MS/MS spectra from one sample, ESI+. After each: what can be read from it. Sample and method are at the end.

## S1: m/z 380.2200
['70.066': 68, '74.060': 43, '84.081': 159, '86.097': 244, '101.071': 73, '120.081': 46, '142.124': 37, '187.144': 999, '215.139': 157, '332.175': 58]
C19H30N3O5+; most likely C19H29N3O5 as [M+H]+. No structure assigned. Class: Polypeptides. Confidence 0.98. Retention 2.8 min.
Assigned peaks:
- 215.139 = C10H19N2O3+
- 187.144 = C9H19N2O2+
- 120.081 = C8H10N+
- 101.071 = C4H9N2O+
- 86.097 = C5H12N+
- 84.081 = C5H10N+
- 74.060 = C3H8NO+
- 70.066 = C4H8N+
Ranked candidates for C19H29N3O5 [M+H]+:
- 44% Thr-Ile-Phe, CCC(C)C(NC(=O)C(N)C(C)O)C(=O)NC(Cc1ccccc1)C(=O)O
- 7% Thr-Leu-Phe, CC(C)CC(NC(=O)C(N)C(C)O)C(=O)NC(Cc1ccccc1)C(=O)O
- 49% not listed

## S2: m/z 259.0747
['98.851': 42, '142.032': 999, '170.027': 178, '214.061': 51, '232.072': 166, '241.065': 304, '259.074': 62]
C10H15N2O4S+; most likely C10H14N2O4S as [M+H]+. No structure assigned. Class: Carboxylic acids and derivatives. Confidence 0.95. Retention 1.2 min.
Assigned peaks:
- 259.074 = C10H15N2O4S+ precursor
- 241.065 = C10H13N2O3S+ (loss of H2O)
- 170.027 = C7H8NO2S+ (loss of C3H7NO2)
- 142.032 = C6H8NOS+

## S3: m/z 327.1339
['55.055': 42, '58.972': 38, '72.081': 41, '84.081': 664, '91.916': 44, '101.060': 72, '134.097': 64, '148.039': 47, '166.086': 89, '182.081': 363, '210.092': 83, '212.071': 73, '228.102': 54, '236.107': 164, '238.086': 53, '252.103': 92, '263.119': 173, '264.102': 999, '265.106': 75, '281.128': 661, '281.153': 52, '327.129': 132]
C18H19N2O4+; most likely C18H18N2O4 as [M+H]+. No structure assigned. Confidence 0.81. Retention 3.2 min.
Assigned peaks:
- 281.128 = C17H17N2O2+ (loss of CH2O2)
- 264.102 = C17H14NO2+ (loss of CH5NO2)
- 263.119 = C17H15N2O+ (loss of CH2O2 + H2O)
- 252.103 = C16H14NO2+ (loss of C2H5NO2)
- 238.086 = C15H12NO2+ (loss of C3H7NO2)
- 236.107 = C16H14NO+ (loss of C2H5NO3)
- 228.102 = C14H14NO2+ (loss of C4H5NO2)
- 212.071 = C13H10NO2+
- 210.092 = C14H12NO+
- 182.081 = C9H12NO3+
- 166.086 = C9H12NO2+
- 148.039 = C8H6NO2+
- 134.097 = C9H12N+
- 101.060 = C5H9O2+
- 84.081 = C5H10N+
- 72.081 = C4H10N+
- 55.055 = C4H7+
Ranked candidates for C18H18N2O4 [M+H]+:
- 18% NC(CCCCN1C(=O)c2cccc3cccc(c23)C1=O)C(=O)O (in silico)
- 82% not listed

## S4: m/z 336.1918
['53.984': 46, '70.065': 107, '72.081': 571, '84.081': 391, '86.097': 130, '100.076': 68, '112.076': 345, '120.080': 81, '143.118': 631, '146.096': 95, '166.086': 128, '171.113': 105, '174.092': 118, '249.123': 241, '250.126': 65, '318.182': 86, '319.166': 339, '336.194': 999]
Tentative composition C17H26N3O4+. Confidence 0.50. Retention 2.5 min.
Assigned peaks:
- 336.194 = C17H26N3O4+ precursor
- 319.166 = C17H23N2O4+ (loss of NH3)
- 318.182 = C17H24N3O3+ (loss of H2O)
- 249.123 = C13H17N2O3+ (loss of C4H9NO)
- 174.092 = C11H12NO+
- 171.113 = C8H15N2O2+
- 166.086 = C9H12NO2+
- 146.096 = C10H12N+
- 143.118 = C7H15N2O+
- 120.080 = C8H10N+
- 112.076 = C6H10NO+
- 100.076 = C5H10NO+
- 86.097 = C5H12N+
- 84.081 = C5H10N+
- 72.081 = C4H10N+
- 70.065 = C4H8N+

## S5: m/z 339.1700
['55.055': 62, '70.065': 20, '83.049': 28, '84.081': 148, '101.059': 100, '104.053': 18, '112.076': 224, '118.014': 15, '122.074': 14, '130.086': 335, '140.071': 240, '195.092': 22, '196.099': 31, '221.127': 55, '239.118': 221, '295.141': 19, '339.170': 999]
Tentative composition C20H23N2O3+. Confidence 0.90. Retention 2.9 min.
Assigned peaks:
- 339.170 = C20H23N2O3+ precursor
- 239.118 = C15H15N2O+
- 195.092 = C13H11N2+
- 140.071 = C7H10NO2+
- 130.086 = C6H12NO2+
- 112.076 = C6H10NO+
- 101.059 = C5H9O2+
- 84.081 = C5H10N+
- 83.049 = C5H7O+
- 70.065 = C4H8N+
- 55.055 = C4H7+

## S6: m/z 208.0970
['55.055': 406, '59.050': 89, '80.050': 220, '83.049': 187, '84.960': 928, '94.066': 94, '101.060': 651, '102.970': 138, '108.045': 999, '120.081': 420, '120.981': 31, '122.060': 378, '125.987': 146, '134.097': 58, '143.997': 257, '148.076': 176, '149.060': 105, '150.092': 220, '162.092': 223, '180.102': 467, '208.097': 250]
Composition C11H14NO3+; not identified further. Confidence 0.99. Retention 2.6 min.
Assigned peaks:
- 208.097 = C11H14NO3+ precursor
- 180.102 = C10H14NO2+ (loss of CO)
- 162.092 = C10H12NO+ (loss of CH2O2)
- 150.092 = C9H12NO+ (loss of C2H2O2)
- 149.060 = C9H9O2+ (loss of C2H5NO)
- 148.076 = C9H10NO+ (loss of C2H4O2)
- 134.097 = C9H12N+ (loss of C2H2O3)
- 122.060 = C7H8NO+ (loss of C4H6O2)
- 120.081 = C8H10N+ (loss of C3H4O3)
- 108.045 = C6H6NO+
- 101.060 = C5H9O2+
- 94.066 = C6H8N+
- 83.049 = C5H7O+
- 80.050 = C5H6N+
- 59.050 = C3H7O+
- 55.055 = C4H7+
Ranked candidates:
- 6% 5-[2-formyl-5-(hydroxymethyl)pyrrol-1-yl]pentanoic acid, O=Cc1ccc(CO)n1CCCCC(=O)O as [M+H-H2O]+ (in silico)
- 6% CC(C)C1C(=O)OCc2ccc(C=O)n21 as [M+H]+
- 3% CC(CC(=O)O)Cn1c(C=O)ccc1CO as [M+H-H2O]+ (in silico)
- 85% not listed

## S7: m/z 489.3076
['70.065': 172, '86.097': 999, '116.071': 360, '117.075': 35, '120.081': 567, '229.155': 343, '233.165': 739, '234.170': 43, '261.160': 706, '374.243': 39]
C26H41N4O5+; most likely C26H40N4O5 as [M+H]+. No structure assigned. Class: Polypeptides. Confidence 0.99. Retention 3.5 min.
Assigned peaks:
- 261.160 = C15H21N2O2+
- 233.165 = C14H21N2O+
- 229.155 = C11H21N2O3+
- 120.081 = C8H10N+
- 116.071 = C5H10NO2+
- 86.097 = C5H12N+
- 70.065 = C4H8N+
Ranked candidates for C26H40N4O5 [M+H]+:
- 9% CCC(C)C(N)C(=O)NC(Cc1ccccc1)C(=O)NC(C(=O)N1CCCC1C(=O)O)C(C)CC (in silico)
- 3% CCC(C)C(N)C(=O)NC(Cc1ccccc1)C(=O)NC(CC(C)C)C(=O)N1CCCC1C(=O)O (in silico)
- 3% CCC(C)C(NC(=O)C(Cc1ccccc1)NC(=O)C(N)CC(C)C)C(=O)N1CCCC1C(=O)O (in silico)
- 85% not listed

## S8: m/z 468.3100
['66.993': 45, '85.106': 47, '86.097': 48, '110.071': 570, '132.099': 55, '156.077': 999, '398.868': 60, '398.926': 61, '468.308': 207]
C24H42N3O6+; most likely C24H41N3O6 as [M+H]+. No structure assigned. Class: Carboxylic acids and derivatives. Confidence 0.95. Retention 3.5 min.
Assigned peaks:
- 468.308 = C24H42N3O6+ precursor
- 156.077 = C6H10N3O2+
- 110.071 = C5H8N3+
- 86.097 = C5H12N+

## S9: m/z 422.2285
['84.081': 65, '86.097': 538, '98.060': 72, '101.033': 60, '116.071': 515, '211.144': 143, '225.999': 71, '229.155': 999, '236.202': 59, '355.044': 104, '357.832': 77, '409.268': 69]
C21H32N3O6+; most likely C21H31N3O6 as [M+H]+. No structure assigned. Class: Carboxylic acids and derivatives. Confidence 0.90. Retention 3.6 min.
Assigned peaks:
- 236.202 = C15H26NO+
- 229.155 = C11H21N2O3+
- 211.144 = C11H19N2O2+
- 116.071 = C5H10NO2+
- 98.060 = C5H8NO+
- 86.097 = C5H12N+
- 84.081 = C5H10N+

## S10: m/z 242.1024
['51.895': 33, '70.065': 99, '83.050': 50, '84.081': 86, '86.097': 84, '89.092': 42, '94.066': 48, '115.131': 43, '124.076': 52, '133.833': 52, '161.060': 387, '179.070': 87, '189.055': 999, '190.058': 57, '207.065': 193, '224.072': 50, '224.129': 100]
Composition C11H16NO5+; not identified further. Confidence 1.00. Retention 2.4 min.
Assigned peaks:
- 207.065 = C11H11O4+ (loss of H2O + NH3)
- 189.055 = C11H9O3+ (loss of 2 H2O + NH3)
- 179.070 = C10H11O3+ (loss of CH5NO2)
- 161.060 = C10H9O2+ (loss of CH7NO3)
- 83.050 = C5H7O+

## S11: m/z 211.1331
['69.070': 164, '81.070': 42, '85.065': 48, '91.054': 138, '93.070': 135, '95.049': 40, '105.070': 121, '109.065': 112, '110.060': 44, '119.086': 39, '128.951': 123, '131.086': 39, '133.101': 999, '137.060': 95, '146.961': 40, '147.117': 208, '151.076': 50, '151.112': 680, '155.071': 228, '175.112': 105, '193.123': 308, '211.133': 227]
[M+H]+ of Jasmonic acid (C12H18O3); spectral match. O=C1CCC(CC(=O)O)C1CC=CCC Isomers are not excluded. Belongs to Fatty Acyls. Retention 2.7 min.
Assigned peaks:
- 211.133 = C12H19O3+ precursor
- 193.123 = C12H17O2+ (loss of H2O)
- 175.112 = C12H15O+ (loss of 2 H2O)
- 155.071 = C8H11O3+ (piece *CC1C(=O)CCC1CC(=O)O)
- 151.112 = C10H15O+ (piece *C1CCC(=O)C1CC=CCC)
- 151.076 = C9H11O2+ (loss of C3H8O)
- 147.117 = C11H15+ (loss of CH2O2 + H2O)
- 137.060 = C8H9O2+ (loss of C4H10O)
- 133.101 = C10H13+ (loss of C2H6O3)
- 131.086 = C10H11+ (loss of C2H8O3)
- 119.086 = C9H11+ (loss of C3H8O3)
- 109.065 = C7H9O+
- 105.070 = C8H9+
- 95.049 = C6H7O+
- 93.070 = C7H9+
- 91.054 = C7H7+
- 85.065 = C5H9O+
- 81.070 = C6H9+
- 69.070 = C5H9+ (piece *CC=CCC)

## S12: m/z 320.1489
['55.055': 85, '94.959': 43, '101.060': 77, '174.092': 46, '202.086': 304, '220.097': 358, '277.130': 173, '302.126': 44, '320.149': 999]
Tentative composition C17H22NO5+. Confidence 0.60. Retention 2.0 min.
Assigned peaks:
- 320.149 = C17H22NO5+ precursor
- 277.130 = C15H19NO4+•
- 220.097 = C12H14NO3+
- 202.086 = C12H12NO2+
- 174.092 = C11H12NO+
- 101.060 = C5H9O2+
- 55.055 = C4H7+

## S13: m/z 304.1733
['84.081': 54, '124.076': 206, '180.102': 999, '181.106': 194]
No annotation. Retention 3.2 min.

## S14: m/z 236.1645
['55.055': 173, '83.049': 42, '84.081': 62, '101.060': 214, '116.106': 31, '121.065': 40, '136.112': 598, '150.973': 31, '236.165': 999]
Composition C14H22NO2+; not identified further. Confidence 1.00. Retention 2.5 min.
Assigned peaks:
- 236.165 = C14H22NO2+ precursor
- 136.112 = C9H14N+
- 121.065 = C8H9O+
- 101.060 = C5H9O2+
- 84.081 = C5H10N+
- 83.049 = C5H7O+
- 55.055 = C4H7+

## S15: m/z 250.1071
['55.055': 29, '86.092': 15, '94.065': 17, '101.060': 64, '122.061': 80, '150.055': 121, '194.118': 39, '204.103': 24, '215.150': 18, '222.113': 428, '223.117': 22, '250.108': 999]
Composition C13H16NO4+; not identified further. Confidence 1.00. Retention 3.4 min.
Assigned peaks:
- 250.108 = C13H16NO4+ precursor
- 222.113 = C12H16NO3+ (loss of CO)
- 204.103 = C12H14NO2+ (loss of CH2O2)
- 194.118 = C11H16NO2+ (loss of C2O2)
- 150.055 = C8H8NO2+
- 122.061 = C7H8NO+
- 101.060 = C5H9O2+
- 94.065 = C6H8N+
- 55.055 = C4H7+

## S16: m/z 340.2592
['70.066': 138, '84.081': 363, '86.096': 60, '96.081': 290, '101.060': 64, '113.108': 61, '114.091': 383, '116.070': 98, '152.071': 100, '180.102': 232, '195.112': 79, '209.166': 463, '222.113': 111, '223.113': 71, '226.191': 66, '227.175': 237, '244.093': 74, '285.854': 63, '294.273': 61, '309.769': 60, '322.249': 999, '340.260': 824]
Composition C18H34N3O3+; not identified further. Confidence 0.92. Retention 2.4 min.
Assigned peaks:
- 340.260 = C18H34N3O3+ precursor
- 322.249 = C18H32N3O2+ (loss of H2O)
- 227.175 = C12H23N2O2+
- 226.191 = C12H24N3O+
- 209.166 = C12H21N2O+
- 195.112 = C10H15N2O2+
- 180.102 = C10H14NO2+
- 152.071 = C8H10NO2+
- 116.070 = C5H10NO2+
- 114.091 = C6H12NO+
- 113.108 = C6H13N2+
- 101.060 = C5H9O2+
- 96.081 = C6H10N+
- 86.096 = C5H12N+
- 84.081 = C5H10N+
- 70.066 = C4H8N+

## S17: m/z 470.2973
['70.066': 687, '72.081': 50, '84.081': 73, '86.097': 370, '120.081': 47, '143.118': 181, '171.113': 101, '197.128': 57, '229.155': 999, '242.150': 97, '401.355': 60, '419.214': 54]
C22H40N5O6+; most likely C22H39N5O6 as [M+H]+. No structure assigned. Class: Polypeptides. Confidence 0.97. Retention 3.0 min.
Assigned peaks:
- 242.150 = C11H20N3O3+
- 229.155 = C11H21N2O3+
- 197.128 = C10H17N2O2+
- 171.113 = C8H15N2O2+
- 143.118 = C7H15N2O+
- 120.081 = C8H10N+
- 86.097 = C5H12N+
- 84.081 = C5H10N+
- 72.081 = C4H10N+
- 70.066 = C4H8N+

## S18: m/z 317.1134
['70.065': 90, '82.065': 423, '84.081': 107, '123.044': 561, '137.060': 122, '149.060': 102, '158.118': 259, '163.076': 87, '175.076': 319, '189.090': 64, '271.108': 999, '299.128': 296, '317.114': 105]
Tentative composition C16H17N2O5+. Confidence 0.68. Retention 2.5 min.
Assigned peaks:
- 317.114 = C16H17N2O5+ precursor
- 271.108 = C15H15N2O3+ (loss of CH2O2)
- 189.090 = C12H13O2+
- 175.076 = C11H11O2+
- 163.076 = C10H11O2+
- 149.060 = C9H9O2+
- 137.060 = C8H9O2+
- 123.044 = C7H7O2+
- 84.081 = C5H10N+
- 82.065 = C5H8N+
- 70.065 = C4H8N+

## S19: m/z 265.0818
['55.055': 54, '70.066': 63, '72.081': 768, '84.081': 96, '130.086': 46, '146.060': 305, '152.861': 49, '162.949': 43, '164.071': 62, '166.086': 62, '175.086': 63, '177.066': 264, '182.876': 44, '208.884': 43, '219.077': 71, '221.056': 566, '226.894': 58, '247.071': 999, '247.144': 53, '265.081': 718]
Tentative composition C12H13N2O5+. Confidence 0.64. Retention 2.0 min.
Assigned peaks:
- 265.081 = C12H13N2O5+ precursor
- 247.071 = C12H11N2O4+ (loss of H2O)
- 221.056 = C10H9N2O4+ (loss of C2H4O)
- 219.077 = C11H11N2O3+ (loss of CH2O2)
- 177.066 = C9H9N2O2+ (loss of C3H4O3)
- 175.086 = C10H11N2O+ (loss of C2H2O4)
- 166.086 = C9H12NO2+ (loss of C3HNO3)
- 164.071 = C9H10NO2+
- 146.060 = C9H8NO+
- 70.066 = C4H8N+
- 55.055 = C4H7+

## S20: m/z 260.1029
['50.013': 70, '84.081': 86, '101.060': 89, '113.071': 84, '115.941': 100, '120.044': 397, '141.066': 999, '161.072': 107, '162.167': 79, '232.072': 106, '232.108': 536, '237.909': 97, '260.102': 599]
Tentative composition C13H14N3O3+. This ion alone may not settle the call. Confidence 0.69. Retention 1.5 min.
Assigned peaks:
- 260.102 = C13H14N3O3+ precursor
- 232.108 = C12H14N3O2+ (loss of CO)
- 232.072 = C11H10N3O3+ (loss of C2H4)
- 161.072 = C9H9N2O+ (loss of C4H5NO2)
- 141.066 = C6H9N2O2+
- 120.044 = C7H6NO+
- 113.071 = C5H9N2O+
- 101.060 = C5H9O2+
- 84.081 = C5H10N+

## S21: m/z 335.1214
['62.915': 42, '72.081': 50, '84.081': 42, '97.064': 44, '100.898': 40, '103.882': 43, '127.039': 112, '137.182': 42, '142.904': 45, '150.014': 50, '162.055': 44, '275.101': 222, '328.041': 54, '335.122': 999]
Composition C14H20N2NaO6+; not identified further. This ion alone may not settle the call. Confidence 0.92. Retention 1.6 min.
Assigned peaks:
- 335.122 = C14H20N2NaO6+ precursor
- 275.101 = C12H16N2NaO4+ (loss of C2H4O2)
- 162.055 = C9H8NO2+
- 127.039 = C6H7O3+
- 84.081 = C5H10N+
- 72.081 = C4H10N+

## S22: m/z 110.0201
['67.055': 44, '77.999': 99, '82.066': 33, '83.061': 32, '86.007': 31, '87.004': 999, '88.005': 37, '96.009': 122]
Unassigned. Retention 2.6 min.

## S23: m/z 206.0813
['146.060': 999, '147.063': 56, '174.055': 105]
C11H12NO3+; most likely C11H11NO3 as [M+H]+. No structure assigned. Confidence 0.98. Retention 3.2 min.
Assigned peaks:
- 174.055 = C10H8NO2+ (loss of CH4O)
- 146.060 = C9H8NO+ (loss of C2H4O2)
Ranked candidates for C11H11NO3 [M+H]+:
- 40% Methyl oxindole-3-acetate, COC(=O)CC1C(=O)Nc2ccccc21
- 60% not listed

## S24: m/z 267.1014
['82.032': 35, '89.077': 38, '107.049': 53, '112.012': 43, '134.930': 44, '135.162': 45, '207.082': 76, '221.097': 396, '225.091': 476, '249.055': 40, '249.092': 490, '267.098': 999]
Unknown. Retention 3.4 min.

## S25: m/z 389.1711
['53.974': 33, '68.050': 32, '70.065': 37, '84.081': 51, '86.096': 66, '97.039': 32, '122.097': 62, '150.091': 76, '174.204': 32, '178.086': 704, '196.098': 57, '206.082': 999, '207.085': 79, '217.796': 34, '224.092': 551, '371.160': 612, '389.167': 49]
Composition C20H25N2O6+; not identified further. Class: Carboxylic acids and derivatives. Confidence 0.91. Retention 3.2 min.
Assigned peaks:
- 389.167 = C20H25N2O6+ precursor
- 371.160 = C20H23N2O5+ (loss of H2O)
- 224.092 = C11H14NO4+
- 206.082 = C11H12NO3+
- 196.098 = C10H14NO3+
- 178.086 = C10H12NO2+
- 150.091 = C9H12NO+
- 122.097 = C8H12N+
- 86.096 = C5H12N+
- 84.081 = C5H10N+

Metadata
Organism: Rattus norvegicus
Mass spectrometer: Q Exactive
Preparation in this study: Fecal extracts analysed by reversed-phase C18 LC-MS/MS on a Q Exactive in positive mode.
Material: feces
Treatment: prebiotic diet
Title: ONR Primary - Rat - fecal
Tags: ONR, Stool, metabolomics, sleep, GNPS
